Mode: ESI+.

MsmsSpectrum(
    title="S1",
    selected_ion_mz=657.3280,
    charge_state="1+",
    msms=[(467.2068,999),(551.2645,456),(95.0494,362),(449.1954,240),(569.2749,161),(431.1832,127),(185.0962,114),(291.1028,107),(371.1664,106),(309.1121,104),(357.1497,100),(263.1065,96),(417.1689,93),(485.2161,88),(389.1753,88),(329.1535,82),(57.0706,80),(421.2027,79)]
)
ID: Ion C36H49O11+, likely [M+H]+ of C36H48O11; structure open. tR 264 s.
Ranked candidates for C36H48O11 [M+H]+: CCC(C)C(=O)OC1C2C(OC(=O)C(C)C)C(C)(C)C(CC(=O)OC)C3(C)C4CCC5(C)C(=CC(=O)OC5c5ccoc5)C14OC23O (in silico), p=7%; CCC(C)C(=O)OC1C(C)(C)C(CC(=O)OC)C2(C)C3CCC4(C)C(=CC(=O)OC4c4ccoc4)C34OC2C1(O)C4OC(=O)C(C)C, p=4%; not listed, p=89%
Peak assignments: 57.0706 C4H9+; 95.0494 C6H7O+; 185.0962 C13H13O+; 263.1065 C18H15O2+; 291.1028 C19H15O3+; 309.1121 C19H17O4+; 329.1535 C23H21O2+; 357.1497 C24H21O3+; 389.1753 C25H25O4+; 421.2027 C26H29O5+; 449.1954 C27H29O6+; 467.2068 C27H31O7+ loss of C9H18O4; 485.2161 C27H33O8+ loss of C9H16O3; 551.2645 C32H39O8+ loss of C4H10O3; 569.2749 C32H41O9+ loss of C4H8O2

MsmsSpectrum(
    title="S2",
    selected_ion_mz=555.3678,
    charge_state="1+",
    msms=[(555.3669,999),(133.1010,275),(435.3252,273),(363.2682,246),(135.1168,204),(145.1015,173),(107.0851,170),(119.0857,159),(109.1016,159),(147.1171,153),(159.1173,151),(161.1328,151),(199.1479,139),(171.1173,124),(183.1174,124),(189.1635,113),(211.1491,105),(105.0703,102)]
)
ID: Composition C34H51O6+; not identified further. tR 269 s.
Peak assignments: 105.0703 C8H9+; 107.0851 C8H11+; 109.1016 C8H13+; 119.0857 C9H11+; 133.1010 C10H13+; 135.1168 C10H15+; 145.1015 C11H13+; 147.1171 C11H15+; 159.1173 C12H15+; 161.1328 C12H17+; 171.1173 C13H15+; 183.1174 C14H15+; 189.1635 C14H21+; 199.1479 C15H19+; 211.1491 C16H19+; 363.2682 C26H35O+ loss of C8H16O5; 435.3252 C30H43O2+ loss of C4H8O4; 555.3669 C34H51O6+ precursor

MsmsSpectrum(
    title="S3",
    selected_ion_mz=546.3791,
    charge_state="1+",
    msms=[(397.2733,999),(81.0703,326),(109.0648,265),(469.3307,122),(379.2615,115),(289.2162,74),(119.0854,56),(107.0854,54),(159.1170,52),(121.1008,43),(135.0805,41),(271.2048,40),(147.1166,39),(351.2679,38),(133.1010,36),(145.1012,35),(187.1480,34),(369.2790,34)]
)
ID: Ion C32H52NO6+, likely [M+NH4]+ of C32H48O6; structure open. tR 281 s.
Peak assignments: 81.0703 C6H9+; 107.0854 C8H11+; 109.0648 C7H9O+; 119.0854 C9H11+; 121.1008 C9H13+; 135.0805 C9H11O+; 159.1170 C12H15+; 289.2162 C19H29O2+; 397.2733 C26H37O3+ loss of C6H15NO3; 469.3307 C30H45O4+ loss of C2H7NO2

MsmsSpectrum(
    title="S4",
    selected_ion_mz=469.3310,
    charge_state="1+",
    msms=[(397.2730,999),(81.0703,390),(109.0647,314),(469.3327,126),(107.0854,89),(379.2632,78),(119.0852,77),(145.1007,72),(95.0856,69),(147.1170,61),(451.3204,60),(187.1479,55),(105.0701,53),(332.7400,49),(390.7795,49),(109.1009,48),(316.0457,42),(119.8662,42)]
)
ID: Composition C30H45O4+; not identified further. tR 284 s.
Peak assignments: 81.0703 C6H9+; 95.0856 C7H11+; 105.0701 C8H9+; 107.0854 C8H11+; 109.0647 C7H9O+; 109.1009 C8H13+; 119.0852 C9H11+; 145.1007 C11H13+; 147.1170 C11H15+; 187.1479 C14H19+; 379.2632 C26H35O2+ loss of C4H10O2; 397.2730 C26H37O3+ loss of C4H8O; 451.3204 C30H43O3+ loss of H2O; 469.3327 C30H45O4+ precursor

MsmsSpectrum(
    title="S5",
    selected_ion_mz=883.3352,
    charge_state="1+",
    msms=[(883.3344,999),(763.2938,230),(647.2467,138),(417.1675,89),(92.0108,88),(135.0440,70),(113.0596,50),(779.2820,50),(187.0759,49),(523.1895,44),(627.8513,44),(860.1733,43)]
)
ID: Unassigned. tR 285 s.

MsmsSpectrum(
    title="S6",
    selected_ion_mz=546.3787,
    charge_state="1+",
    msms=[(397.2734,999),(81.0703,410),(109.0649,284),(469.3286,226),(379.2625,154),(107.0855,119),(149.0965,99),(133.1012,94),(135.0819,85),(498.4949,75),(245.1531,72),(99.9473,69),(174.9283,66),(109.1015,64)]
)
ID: Ion C32H52NO6+, likely [M+NH4]+ of C32H48O6; structure open. tR 286 s.
Ranked candidates for C32H48O6 [M+NH4]+: Alisol C monoacetate, CC(=O)OC(CC(C)C1=C2CC(O)C3C4(C)CCC(=O)C(C)(C)C4CCC3(C)C2(C)CC1=O)C1OC1(C)C, p=13%; not listed, p=87%
Peak assignments: 81.0703 C6H9+; 107.0855 C8H11+; 109.0649 C7H9O+; 109.1015 C8H13+; 133.1012 C10H13+; 149.0965 C10H13O+; 245.1531 C16H21O2+; 397.2734 C26H37O3+ loss of C6H15NO3; 469.3286 C30H45O4+ loss of C2H7NO2

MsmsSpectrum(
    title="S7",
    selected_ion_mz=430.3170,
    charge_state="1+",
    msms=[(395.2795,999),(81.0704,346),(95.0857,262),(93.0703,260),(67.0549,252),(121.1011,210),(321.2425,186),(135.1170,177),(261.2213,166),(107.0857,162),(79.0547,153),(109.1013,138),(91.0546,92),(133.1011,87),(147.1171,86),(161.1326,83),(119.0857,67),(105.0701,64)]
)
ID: Ion C23H44NO6+, likely [M+NH4]+ of C23H40O6; structure open. tR 290 s.
Peak assignments: 67.0549 C5H7+; 79.0547 C6H7+; 81.0704 C6H9+; 91.0546 C7H7+; 93.0703 C7H9+; 95.0857 C7H11+; 105.0701 C8H9+; 107.0857 C8H11+; 109.1013 C8H13+; 119.0857 C9H11+; 121.1011 C9H13+; 133.1011 C10H13+; 135.1170 C10H15+; 147.1171 C11H15+; 161.1326 C12H17+; 321.2425 C20H33O3+ loss of C3H11NO3; 395.2795 C23H39O5+ loss of H2O + NH3

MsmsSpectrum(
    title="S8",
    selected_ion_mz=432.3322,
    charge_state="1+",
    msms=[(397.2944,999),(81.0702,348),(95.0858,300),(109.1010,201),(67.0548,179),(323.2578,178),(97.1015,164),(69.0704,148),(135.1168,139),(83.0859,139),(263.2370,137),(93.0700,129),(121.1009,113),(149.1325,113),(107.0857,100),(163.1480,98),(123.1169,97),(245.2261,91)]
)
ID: Ion C23H46NO6+, likely [M+NH4]+ of C23H42O6; structure open. tR 308 s.
Peak assignments: 67.0548 C5H7+; 69.0704 C5H9+; 81.0702 C6H9+; 83.0859 C6H11+; 93.0700 C7H9+; 95.0858 C7H11+; 97.1015 C7H13+; 107.0857 C8H11+; 109.1010 C8H13+; 121.1009 C9H13+; 123.1169 C9H15+; 135.1168 C10H15+; 149.1325 C11H17+; 163.1480 C12H19+; 323.2578 C20H35O3+ loss of C3H11NO3; 397.2944 C23H41O5+ loss of H2O + NH3

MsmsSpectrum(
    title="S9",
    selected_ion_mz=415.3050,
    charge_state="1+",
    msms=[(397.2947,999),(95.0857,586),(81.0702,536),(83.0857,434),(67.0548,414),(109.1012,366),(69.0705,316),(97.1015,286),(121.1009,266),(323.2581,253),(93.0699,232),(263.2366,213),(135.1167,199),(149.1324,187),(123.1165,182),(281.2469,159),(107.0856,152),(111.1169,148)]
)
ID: Ion formula probably C23H43O6+. This ion alone may not settle the call. tR 308 s.
Peak assignments: 67.0548 C5H7+; 69.0705 C5H9+; 81.0702 C6H9+; 83.0857 C6H11+; 93.0699 C7H9+; 95.0857 C7H11+; 97.1015 C7H13+; 107.0856 C8H11+; 109.1012 C8H13+; 111.1169 C8H15+; 121.1009 C9H13+; 123.1165 C9H15+; 135.1167 C10H15+; 149.1324 C11H17+; 263.2366 C18H31O+ loss of C5H12O5; 281.2469 C18H33O2+ loss of C5H10O4; 323.2581 C20H35O3+ loss of C3H8O3; 397.2947 C23H41O5+ loss of H2O

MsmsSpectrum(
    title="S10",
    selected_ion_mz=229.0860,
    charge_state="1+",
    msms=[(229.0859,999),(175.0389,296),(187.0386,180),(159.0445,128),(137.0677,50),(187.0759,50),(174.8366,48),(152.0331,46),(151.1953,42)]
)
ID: Composition C14H13O3+; not identified further. tR 312 s.
Ranked candidates: CC1(C)Oc2ccc3ccc(=O)oc3c2CC1O as [M+H-H2O]+, p=10%; Seselin, CC1(C)C=Cc2c(ccc3ccc(=O)oc23)O1 as [M+H]+, p=5%; angenomalin, C=C(C)C1Cc2c(ccc3ccc(=O)oc23)O1 as [M+H]+, p=4%; not listed, p=81%
Peak assignments: 159.0445 C10H7O2+ loss of C4H6O; 175.0389 C10H7O3+ loss of C4H6; 187.0386 C11H7O3+ loss of C3H6; 187.0759 C12H11O2+ loss of C2H2O; 229.0859 C14H13O3+ precursor

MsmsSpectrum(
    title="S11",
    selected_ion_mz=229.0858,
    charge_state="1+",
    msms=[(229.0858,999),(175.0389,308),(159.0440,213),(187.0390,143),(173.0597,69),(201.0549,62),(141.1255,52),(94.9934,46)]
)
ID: Ion C14H13O3+, likely [M+H]+ of C14H12O3; structure open. Class: Coumarins and derivatives. tR 315 s.
Ranked candidates for C14H12O3 [M+H]+: Seselin, CC1(C)C=Cc2c(ccc3ccc(=O)oc23)O1, p=9%; angenomalin, C=C(C)C1Cc2c(ccc3ccc(=O)oc23)O1, p=7%; not listed, p=84%
Peak assignments: 159.0440 C10H7O2+ loss of C4H6O; 173.0597 C11H9O2+ loss of C3H4O; 175.0389 C10H7O3+ loss of C4H6; 187.0390 C11H7O3+ loss of C3H6; 201.0549 C12H9O3+ loss of C2H4; 229.0858 C14H13O3+ precursor

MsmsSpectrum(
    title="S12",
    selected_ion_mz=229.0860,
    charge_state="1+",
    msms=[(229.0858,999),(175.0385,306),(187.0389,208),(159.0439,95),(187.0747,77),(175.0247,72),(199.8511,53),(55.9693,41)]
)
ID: Composition C14H13O3+; not identified further. Class: Coumarins and derivatives. tR 317 s.
Ranked candidates: CC1(C)Oc2ccc3ccc(=O)oc3c2CC1O as [M+H-H2O]+, p=10%; Seselin, CC1(C)C=Cc2c(ccc3ccc(=O)oc23)O1 as [M+H]+, p=5%; angenomalin, C=C(C)C1Cc2c(ccc3ccc(=O)oc23)O1 as [M+H]+, p=4%; not listed, p=81%
Peak assignments: 159.0439 C10H7O2+ loss of C4H6O; 175.0385 C10H7O3+ loss of C4H6; 187.0389 C11H7O3+ loss of C3H6; 187.0747 C12H11O2+ loss of C2H2O; 229.0858 C14H13O3+ precursor

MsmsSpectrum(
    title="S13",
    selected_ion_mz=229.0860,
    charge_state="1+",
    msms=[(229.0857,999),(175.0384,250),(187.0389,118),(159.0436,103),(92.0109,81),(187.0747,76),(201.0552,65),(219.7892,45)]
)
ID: Composition C14H13O3+; not identified further. tR 322 s.
Ranked candidates: CC1(C)Oc2ccc3ccc(=O)oc3c2CC1O as [M+H-H2O]+, p=10%; Seselin, CC1(C)C=Cc2c(ccc3ccc(=O)oc23)O1 as [M+H]+, p=5%; angenomalin, C=C(C)C1Cc2c(ccc3ccc(=O)oc23)O1 as [M+H]+, p=4%; not listed, p=81%
Peak assignments: 159.0436 C10H7O2+ loss of C4H6O; 175.0384 C10H7O3+ loss of C4H6; 187.0389 C11H7O3+ loss of C3H6; 187.0747 C12H11O2+ loss of C2H2O; 201.0552 C12H9O3+ loss of C2H4; 229.0857 C14H13O3+ precursor

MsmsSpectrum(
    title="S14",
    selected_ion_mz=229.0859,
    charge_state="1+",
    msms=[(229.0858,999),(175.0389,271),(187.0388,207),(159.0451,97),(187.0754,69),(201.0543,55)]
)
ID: Composition C14H13O3+; not identified further. tR 325 s.
Ranked candidates: CC1(C)Oc2ccc3ccc(=O)oc3c2CC1O as [M+H-H2O]+, p=10%; Seselin, CC1(C)C=Cc2c(ccc3ccc(=O)oc23)O1 as [M+H]+, p=5%; angenomalin, C=C(C)C1Cc2c(ccc3ccc(=O)oc23)O1 as [M+H]+, p=4%; not listed, p=81%
Peak assignments: 175.0389 C10H7O3+ loss of C4H6; 187.0388 C11H7O3+ loss of C3H6; 187.0754 C12H11O2+ loss of C2H2O; 201.0543 C12H9O3+ loss of C2H4; 229.0858 C14H13O3+ precursor

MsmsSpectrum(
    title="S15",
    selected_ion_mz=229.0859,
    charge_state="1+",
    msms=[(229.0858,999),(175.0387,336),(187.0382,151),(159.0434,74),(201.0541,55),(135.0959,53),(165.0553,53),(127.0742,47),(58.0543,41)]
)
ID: Ion C14H13O3+, likely [M+H]+ of C14H12O3; structure open. Class: Coumarins and derivatives. tR 330 s.
Ranked candidates for C14H12O3 [M+H]+: Seselin, CC1(C)C=Cc2c(ccc3ccc(=O)oc23)O1, p=9%; angenomalin, C=C(C)C1Cc2c(ccc3ccc(=O)oc23)O1, p=7%; not listed, p=84%
Peak assignments: 159.0434 C10H7O2+ loss of C4H6O; 165.0553 C9H9O3+ loss of C5H4; 175.0387 C10H7O3+ loss of C4H6; 187.0382 C11H7O3+ loss of C3H6; 201.0541 C12H9O3+ loss of C2H4; 229.0858 C14H13O3+ precursor

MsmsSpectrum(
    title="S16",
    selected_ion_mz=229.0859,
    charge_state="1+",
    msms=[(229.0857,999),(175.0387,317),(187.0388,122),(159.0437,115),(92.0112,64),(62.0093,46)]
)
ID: Composition C14H13O3+; not identified further. tR 335 s.
Ranked candidates for C14H14O4 [M+H-H2O]+: CC1(C)Oc2ccc3ccc(=O)oc3c2CC1O, p=27%; Aegelinol, CC1(C)Oc2cc3oc(=O)ccc3cc2CC1O, p=4%; not listed, p=69%
Peak assignments: 159.0437 C10H7O2+ loss of C4H6O; 175.0387 C10H7O3+ loss of C4H6; 187.0388 C11H7O3+ loss of C3H6; 229.0857 C14H13O3+ precursor

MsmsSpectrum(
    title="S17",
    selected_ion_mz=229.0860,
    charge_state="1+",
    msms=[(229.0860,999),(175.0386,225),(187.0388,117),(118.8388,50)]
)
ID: Composition C14H13O3+; not identified further. tR 339 s.
Ranked candidates for C14H14O4 [M+H-H2O]+: CC1(C)Oc2ccc3ccc(=O)oc3c2CC1O, p=14%; Aegelinol, CC1(C)Oc2cc3oc(=O)ccc3cc2CC1O, p=3%; CC1(C)Oc2c(ccc3oc(=O)ccc23)CC1O, p=3%; not listed, p=80%
Peak assignments: 175.0386 C10H7O3+ loss of C4H6; 187.0388 C11H7O3+ loss of C3H6; 229.0860 C14H13O3+ precursor

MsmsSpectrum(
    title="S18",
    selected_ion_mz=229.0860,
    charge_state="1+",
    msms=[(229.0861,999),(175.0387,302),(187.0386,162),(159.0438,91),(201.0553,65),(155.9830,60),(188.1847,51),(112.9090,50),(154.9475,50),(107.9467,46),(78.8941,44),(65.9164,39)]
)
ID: Composition C14H13O3+; not identified further. Class: Coumarins and derivatives. tR 342 s.
Ranked candidates for C14H14O4 [M+H-H2O]+: CC1(C)Oc2ccc3ccc(=O)oc3c2CC1O, p=14%; CC1(C)OC1Cc1c(O)ccc2ccc(=O)oc12, p=7%; not listed, p=79%
Peak assignments: 159.0438 C10H7O2+ loss of C4H6O; 175.0387 C10H7O3+ loss of C4H6; 187.0386 C11H7O3+ loss of C3H6; 201.0553 C12H9O3+ loss of C2H4; 229.0861 C14H13O3+ precursor

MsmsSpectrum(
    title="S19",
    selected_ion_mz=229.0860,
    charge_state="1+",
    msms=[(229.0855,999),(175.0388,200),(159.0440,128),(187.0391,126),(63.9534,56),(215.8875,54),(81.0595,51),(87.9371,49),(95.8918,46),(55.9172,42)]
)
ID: Composition C14H13O3+; not identified further. tR 347 s.
Ranked candidates: CC1(C)Oc2ccc3ccc(=O)oc3c2CC1O as [M+H-H2O]+, p=20%; 7-hydroxy-8-(2-hydroxy-2-propan-2-yloxyethyl)chromen-2-one, CC(C)OC(O)Cc1c(O)ccc2ccc(=O)oc12 as [M+H-2H2O]+, p=3%; not listed, p=77%
Peak assignments: 159.0440 C10H7O2+ loss of C4H6O; 175.0388 C10H7O3+ loss of C4H6; 187.0391 C11H7O3+ loss of C3H6; 229.0855 C14H13O3+ precursor

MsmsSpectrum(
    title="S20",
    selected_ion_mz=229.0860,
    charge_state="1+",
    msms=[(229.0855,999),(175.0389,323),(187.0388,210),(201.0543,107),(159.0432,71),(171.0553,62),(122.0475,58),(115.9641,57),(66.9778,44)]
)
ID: Composition C14H13O3+; not identified further. tR 349 s.
Ranked candidates: CC1(C)Oc2ccc3ccc(=O)oc3c2CC1O as [M+H-H2O]+, p=10%; Seselin, CC1(C)C=Cc2c(ccc3ccc(=O)oc23)O1 as [M+H]+, p=5%; angenomalin, C=C(C)C1Cc2c(ccc3ccc(=O)oc23)O1 as [M+H]+, p=4%; not listed, p=81%
Peak assignments: 159.0432 C10H7O2+ loss of C4H6O; 175.0389 C10H7O3+ loss of C4H6; 187.0388 C11H7O3+ loss of C3H6; 201.0543 C12H9O3+ loss of C2H4; 229.0855 C14H13O3+ precursor

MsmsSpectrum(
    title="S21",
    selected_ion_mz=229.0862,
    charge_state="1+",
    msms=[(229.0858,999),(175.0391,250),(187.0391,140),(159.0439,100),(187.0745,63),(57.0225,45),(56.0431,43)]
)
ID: Composition C14H13O3+; not identified further. tR 354 s.
Ranked candidates: CC1(C)Oc2ccc3ccc(=O)oc3c2CC1O as [M+H-H2O]+, p=10%; Seselin, CC1(C)C=Cc2c(ccc3ccc(=O)oc23)O1 as [M+H]+, p=5%; angenomalin, C=C(C)C1Cc2c(ccc3ccc(=O)oc23)O1 as [M+H]+, p=4%; not listed, p=81%
Peak assignments: 159.0439 C10H7O2+ loss of C4H6O; 175.0391 C10H7O3+ loss of C4H6; 187.0391 C11H7O3+ loss of C3H6; 187.0745 C12H11O2+ loss of C2H2O; 229.0858 C14H13O3+ precursor

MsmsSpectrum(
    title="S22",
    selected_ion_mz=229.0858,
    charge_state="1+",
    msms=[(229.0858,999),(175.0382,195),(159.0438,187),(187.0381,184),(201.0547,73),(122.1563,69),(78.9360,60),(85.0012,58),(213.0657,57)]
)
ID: Composition C14H13O3+; not identified further. Class: Coumarins and derivatives. tR 360 s.
Ranked candidates: CC1(C)Oc2ccc3ccc(=O)oc3c2CC1O as [M+H-H2O]+, p=10%; Seselin, CC1(C)C=Cc2c(ccc3ccc(=O)oc23)O1 as [M+H]+, p=5%; angenomalin, C=C(C)C1Cc2c(ccc3ccc(=O)oc23)O1 as [M+H]+, p=4%; not listed, p=81%
Peak assignments: 159.0438 C10H7O2+ loss of C4H6O; 175.0382 C10H7O3+ loss of C4H6; 187.0381 C11H7O3+ loss of C3H6; 201.0547 C12H9O3+ loss of C2H4; 229.0858 C14H13O3+ precursor

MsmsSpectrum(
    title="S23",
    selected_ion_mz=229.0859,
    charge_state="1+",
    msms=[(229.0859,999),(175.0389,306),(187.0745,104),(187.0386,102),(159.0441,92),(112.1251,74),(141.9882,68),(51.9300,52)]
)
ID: Composition C14H13O3+; not identified further. Class: Coumarins and derivatives. tR 370 s.
Ranked candidates: CC1(C)Oc2ccc3ccc(=O)oc3c2CC1O as [M+H-H2O]+, p=10%; Seselin, CC1(C)C=Cc2c(ccc3ccc(=O)oc23)O1 as [M+H]+, p=5%; angenomalin, C=C(C)C1Cc2c(ccc3ccc(=O)oc23)O1 as [M+H]+, p=4%; not listed, p=81%
Peak assignments: 159.0441 C10H7O2+ loss of C4H6O; 175.0389 C10H7O3+ loss of C4H6; 187.0386 C11H7O3+ loss of C3H6; 187.0745 C12H11O2+ loss of C2H2O; 229.0859 C14H13O3+ precursor

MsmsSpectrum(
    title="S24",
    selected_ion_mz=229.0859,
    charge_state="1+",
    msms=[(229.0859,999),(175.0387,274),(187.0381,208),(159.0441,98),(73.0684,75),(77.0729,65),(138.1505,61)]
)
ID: Composition C14H13O3+; not identified further. Class: Coumarins and derivatives. tR 389 s.
Ranked candidates: CC1(C)Oc2ccc3ccc(=O)oc3c2CC1O as [M+H-H2O]+, p=10%; Seselin, CC1(C)C=Cc2c(ccc3ccc(=O)oc23)O1 as [M+H]+, p=5%; angenomalin, C=C(C)C1Cc2c(ccc3ccc(=O)oc23)O1 as [M+H]+, p=4%; not listed, p=81%
Peak assignments: 159.0441 C10H7O2+ loss of C4H6O; 175.0387 C10H7O3+ loss of C4H6; 187.0381 C11H7O3+ loss of C3H6; 229.0859 C14H13O3+ precursor

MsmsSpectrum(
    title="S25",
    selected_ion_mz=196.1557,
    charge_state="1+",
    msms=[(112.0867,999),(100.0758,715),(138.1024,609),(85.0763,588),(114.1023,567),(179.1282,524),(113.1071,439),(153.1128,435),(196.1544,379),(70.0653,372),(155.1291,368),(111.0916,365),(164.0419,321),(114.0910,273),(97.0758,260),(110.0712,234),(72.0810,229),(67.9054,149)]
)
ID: Composition C9H18N5+; not identified further. tR 403 s.
Peak assignments: 70.0653 C4H8N+ loss of C5H10N4; 72.0810 C4H10N+ loss of C5H8N4; 85.0763 C4H9N2+ loss of C5H9N3; 97.0758 C5H9N2+ loss of C4H9N3; 110.0712 C5H8N3+ loss of C4H10N2; 111.0916 C6H11N2+ loss of C3H7N3; 112.0867 C5H10N3+ loss of C4H8N2; 113.1071 C6H13N2+ loss of C3H5N3; 114.1023 C5H12N3+ loss of C4H6N2; 138.1024 C7H12N3+ loss of C2H6N2; 153.1128 C7H13N4+ loss of C2H5N; 155.1291 C7H15N4+ loss of C2H3N; 179.1282 C9H15N4+ loss of NH3; 196.1544 C9H18N5+ precursor

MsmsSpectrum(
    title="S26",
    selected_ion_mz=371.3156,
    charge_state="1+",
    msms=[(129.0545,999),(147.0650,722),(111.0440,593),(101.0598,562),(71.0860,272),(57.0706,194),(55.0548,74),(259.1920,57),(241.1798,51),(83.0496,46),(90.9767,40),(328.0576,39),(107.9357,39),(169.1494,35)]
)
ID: [M+H]+, C22H42O4, CCCCC(CC)COC(=O)CCCCC(=O)OCC(CC)CCCC, Di(2-ethylhexyl) adipate [level 2]. tR 410 s.
Peak assignments: 55.0548 C4H7+; 57.0706 C4H9+ from *CCCC; 71.0860 C5H11+; 83.0496 C5H7O+; 101.0598 C5H9O2+; 111.0440 C6H7O2+; 129.0545 C6H9O3+; 147.0650 C6H11O4+; 241.1798 C14H25O3+ from *C(=O)CCCCC(=O)OCC(CC)CCCC; 259.1920 C14H27O4+ from *OC(=O)CCCCC(=O)OCC(CC)CCCC

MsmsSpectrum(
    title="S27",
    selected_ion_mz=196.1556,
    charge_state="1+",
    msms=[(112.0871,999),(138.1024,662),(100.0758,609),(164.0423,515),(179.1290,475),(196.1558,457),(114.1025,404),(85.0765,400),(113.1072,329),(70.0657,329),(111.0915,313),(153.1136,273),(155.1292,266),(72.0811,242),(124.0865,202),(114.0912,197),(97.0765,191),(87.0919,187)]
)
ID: Composition C9H18N5+; not identified further. tR 415 s.
Peak assignments: 70.0657 C4H8N+ loss of C5H10N4; 72.0811 C4H10N+ loss of C5H8N4; 85.0765 C4H9N2+ loss of C5H9N3; 87.0919 C4H11N2+ loss of C5H7N3; 97.0765 C5H9N2+ loss of C4H9N3; 111.0915 C6H11N2+ loss of C3H7N3; 112.0871 C5H10N3+ loss of C4H8N2; 113.1072 C6H13N2+ loss of C3H5N3; 114.1025 C5H12N3+ loss of C4H6N2; 124.0865 C6H10N3+ loss of C3H8N2; 138.1024 C7H12N3+ loss of C2H6N2; 153.1136 C7H13N4+ loss of C2H5N; 155.1292 C7H15N4+ loss of C2H3N; 179.1290 C9H15N4+ loss of NH3; 196.1558 C9H18N5+ precursor

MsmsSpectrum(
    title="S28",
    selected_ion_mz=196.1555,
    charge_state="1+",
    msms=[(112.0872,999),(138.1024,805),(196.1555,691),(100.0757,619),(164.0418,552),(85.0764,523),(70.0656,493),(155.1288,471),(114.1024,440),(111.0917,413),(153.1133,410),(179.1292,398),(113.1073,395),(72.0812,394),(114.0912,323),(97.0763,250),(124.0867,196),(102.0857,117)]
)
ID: Composition C9H18N5+; not identified further. tR 418 s.
Peak assignments: 70.0656 C4H8N+ loss of C5H10N4; 72.0812 C4H10N+ loss of C5H8N4; 85.0764 C4H9N2+ loss of C5H9N3; 97.0763 C5H9N2+ loss of C4H9N3; 111.0917 C6H11N2+ loss of C3H7N3; 112.0872 C5H10N3+ loss of C4H8N2; 113.1073 C6H13N2+ loss of C3H5N3; 114.1024 C5H12N3+ loss of C4H6N2; 124.0867 C6H10N3+ loss of C3H8N2; 138.1024 C7H12N3+ loss of C2H6N2; 153.1133 C7H13N4+ loss of C2H5N; 155.1288 C7H15N4+ loss of C2H3N; 179.1292 C9H15N4+ loss of NH3; 196.1555 C9H18N5+ precursor

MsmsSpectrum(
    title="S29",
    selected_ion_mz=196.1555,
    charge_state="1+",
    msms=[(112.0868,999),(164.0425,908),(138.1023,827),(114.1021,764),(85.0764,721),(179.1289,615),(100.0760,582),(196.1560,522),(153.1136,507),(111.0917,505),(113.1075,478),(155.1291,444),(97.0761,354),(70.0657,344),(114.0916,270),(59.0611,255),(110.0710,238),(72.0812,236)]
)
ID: Composition C9H18N5+; not identified further. tR 421 s.
Peak assignments: 59.0611 C2H7N2+ loss of C7H11N3; 70.0657 C4H8N+ loss of C5H10N4; 72.0812 C4H10N+ loss of C5H8N4; 85.0764 C4H9N2+ loss of C5H9N3; 97.0761 C5H9N2+ loss of C4H9N3; 110.0710 C5H8N3+ loss of C4H10N2; 111.0917 C6H11N2+ loss of C3H7N3; 112.0868 C5H10N3+ loss of C4H8N2; 113.1075 C6H13N2+ loss of C3H5N3; 114.1021 C5H12N3+ loss of C4H6N2; 138.1023 C7H12N3+ loss of C2H6N2; 153.1136 C7H13N4+ loss of C2H5N; 155.1291 C7H15N4+ loss of C2H3N; 179.1289 C9H15N4+ loss of NH3; 196.1560 C9H18N5+ precursor

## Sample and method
Mass spectrometer: LTQ Orbitrap
Preparation in this study: Pure compounds analysed by LC-MS/MS on an LTQ Orbitrap in positive ion mode.
Method: LTQ Orbitrap, positive mode
Material: pure plant-isolated natural compound
Run type: standard
Study: MSMS-Chooser-[PF078-Stds-01]
